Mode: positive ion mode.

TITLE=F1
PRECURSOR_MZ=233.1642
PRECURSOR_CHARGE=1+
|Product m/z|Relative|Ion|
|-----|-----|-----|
|91.0301|6||
|148.0841|11||
|148.1118|9|C10H14N+ (loss of C4H7NO)|
|162.1270|12|C11H16N+ (loss of C3H5NO)|
|174.1275|15|C12H16N+ (loss of C2H5NO)|
|233.1645|100|C14H21N2O+ (precursor)|
Annotation: Ion formula C14H21N2O+; adduct and structure open. Estimated probability 0.99. It comes off at 8.7 min.

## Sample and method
Species: Rattus
Acquired on: Q Exactive
Preparation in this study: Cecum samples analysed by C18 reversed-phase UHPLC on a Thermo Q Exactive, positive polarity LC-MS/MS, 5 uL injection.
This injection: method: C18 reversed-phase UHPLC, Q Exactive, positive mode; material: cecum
Title: SEED - Rat Cecum
Repository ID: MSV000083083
